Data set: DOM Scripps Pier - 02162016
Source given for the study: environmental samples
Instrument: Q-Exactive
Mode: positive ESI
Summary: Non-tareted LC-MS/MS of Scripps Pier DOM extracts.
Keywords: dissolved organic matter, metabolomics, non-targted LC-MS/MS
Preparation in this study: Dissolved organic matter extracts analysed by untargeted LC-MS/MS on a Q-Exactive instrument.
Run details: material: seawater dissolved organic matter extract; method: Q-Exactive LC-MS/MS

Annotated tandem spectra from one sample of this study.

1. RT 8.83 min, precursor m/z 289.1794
95.0855:117[C7H11+ (loss of C11H14O3)] 106.0866:184 109.0650:120[C7H9O+ (loss of C11H16O2)] 109.1013:132[C8H13+ (loss of C10H12O3)] 119.0863:138[C9H11+ (loss of C9H14O3)] 133.1012:140[C10H13+ (loss of C8H12O3)] 145.1010:122[C11H13+ (loss of C7H12O3)] 151.0758:446[C9H11O2+ (loss of C9H14O)] 171.1170:135[C13H15+ (loss of C5H10O3)] 173.0959:138[C12H13O+ (loss of C6H12O2)] 185.1325:124[C14H17+ (loss of C4H8O3)] 187.1122:144[C13H15O+ (loss of C5H10O2)] 215.1073:172[C14H15O2+ (loss of C4H10O)] 229.1227:166[C15H17O2+ (loss of C3H8O)] 229.1599:141[C16H21O+ (loss of C2H4O2)] 243.1375:132[C16H19O2+ (loss of C2H6O)] 243.1757:168[C17H23O+ (loss of CH2O2)] 256.9639:171 270.9803:169 271.1331:162 271.1689:435[C18H23O2+ (loss of H2O)] 289.1790:999[C18H25O3+ (precursor)]
Annotation: The ion is C18H25O3+. Confidence 1.00.

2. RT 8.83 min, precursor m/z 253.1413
95.0493:840[C6H7O+ (loss of C6H15NaO3)] 95.0856:130[C7H11+ (loss of C5H11NaO4)] 107.0857:208[C8H11+ (loss of C4H11NaO4)] 109.1014:242[C8H13+ (loss of C4H9NaO4)] 119.0857:212[C9H11+ (loss of C3H11NaO4)] 121.1014:233[C9H13+ (loss of C3H9NaO4)] 123.1171:144[C9H15+ (loss of C3H7NaO4)] 125.0964:275[C8H13O+ (loss of C4H9NaO3)] 127.0755:999[C7H11O2+ (loss of C5H11NaO2)] 133.1014:204[C10H13+ (loss of C2H9NaO4)] 137.0963:207[C9H13O+ (loss of C3H9NaO3)] 155.1069:134[C9H15O2+ (loss of C3H7NaO2)] 159.1172:146[C12H15+ (loss of H7NaO4)] 161.0964:124[C11H13O+ (loss of CH9NaO3)] 175.1485:207 177.1276:166[C12H17O+ (loss of H5NaO3)] 189.1640:124 193.1589:209 217.1590:231 221.1539:203 235.1695:326 253.1418:405[C12H22NaO4+ (precursor)]
Annotation: The ion is C12H22NaO4+. Likely class: Fatty Acyls. This ion alone may not settle the call. Confidence 0.97.

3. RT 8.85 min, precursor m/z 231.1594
83.0858:94[C6H11+ (loss of C6H12O4)] 97.1014:350[C7H13+ (loss of C5H10O4)] 107.0857:81[C8H11+ (loss of C4H12O4)] 125.0964:578[C8H13O+ (loss of C4H10O3)] 135.0808:52[C9H11O+ (loss of C3H12O3)] 153.0913:62[C9H13O2+ (loss of C3H10O2)] 171.1019:216[C9H15O3+ (loss of C3H8O)] 171.1170:51 189.1124:999[C9H17O4+ (loss of C3H6)]
Annotation: Likely formula C12H22O4 ([M+H]+, ion C12H23O4+). Likely class: Fatty Acyls. Confidence 0.99.
Candidates for C12H22O4 [M+H]+, with the chance of each: 9-oxo-9-propan-2-yloxynonanoic acid, CC(C)OC(=O)CCCCCCCC(=O)O (in silico) 6% | 9-oxo-9-propoxynonanoic acid, CCCOC(=O)CCCCCCCC(=O)O (in silico) 5% | other 89%

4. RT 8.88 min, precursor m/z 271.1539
81.0702:267[C6H9+ (loss of C8H14O5)] 83.0858:219[C6H11+ (loss of C8H12O5)] 91.0545:355[C7H7+ (loss of C7H16O5)] 93.0700:310[C7H9+ (loss of C7H14O5)] 95.0856:345[C7H11+ (loss of C7H12O5)] 97.0648:264[C6H9O+ (loss of C8H14O4)] 99.0079:211[C4H3O3+ (loss of C10H20O2)] 105.0701:308[C8H9+ (loss of C6H14O5)] 107.0857:313[C8H11+ (loss of C6H12O5)] 109.0287:213[C6H5O2+ (loss of C8H18O3)] 109.1014:324[C8H13+ (loss of C6H10O5)] 111.0806:257[C7H11O+ (loss of C7H12O4)] 119.0856:428[C9H11+ (loss of C5H12O5)] 133.1014:903[C10H13+ (loss of C4H10O5)] 151.1121:397[C10H15O+ (loss of C4H8O4)] 161.0965:999[C11H13O+ (loss of C3H10O4)] 161.1329:223[C12H17+ (loss of C2H6O5)] 179.1068:563[C11H15O2+ (loss of C3H8O3)] 189.0914:710[C12H13O2+ (loss of C2H10O3)] 207.1017:456[C12H15O3+ (loss of C2H8O2)] 225.1119:515[C12H17O4+ (loss of C2H6O)] 235.1699:217
Annotation: Likely formula C14H22O5 ([M+H]+, ion C14H23O5+). Confidence 0.90.

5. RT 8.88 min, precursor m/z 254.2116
81.0702:124[C6H9+ (loss of C9H19NO2)] 83.0858:116[C6H11+ (loss of C9H17NO2)] 93.0701:61[C7H9+ (loss of C8H19NO2)] 95.0857:248[C7H11+ (loss of C8H17NO2)] 97.1013:95[C7H13+ (loss of C8H15NO2)] 107.0857:93[C8H11+ (loss of C7H17NO2)] 109.1013:173[C8H13+ (loss of C7H15NO2)] 111.1171:46[C8H15+ (loss of C7H13NO2)] 121.1014:132[C9H13+ (loss of C6H15NO2)] 124.1124:55[C8H14N+ (loss of C7H14O2)] 135.1169:139[C10H15+ (loss of C5H13NO2)] 138.1278:107[C9H16N+ (loss of C6H12O2)] 149.1320:60[C11H17+ (loss of C4H11NO2)] 152.1434:130[C10H18N+ (loss of C5H10O2)] 166.1590:87[C11H20N+ (loss of C4H8O2)] 191.1795:103[C14H23+ (loss of CH5NO2)] 208.2064:381[C14H26N+ (loss of CH2O2)] 209.1907:67[C14H25O+ (loss of CH3NO)] 218.1900:47[C15H24N+ (loss of 2 H2O)] 226.2169:84[C14H28NO+ (loss of CO)] 236.2014:85[C15H26NO+ (loss of H2O)] 254.2116:999[C15H28NO2+ (precursor)]
Annotation: The ion is C15H28NO2+. Confidence 0.99.
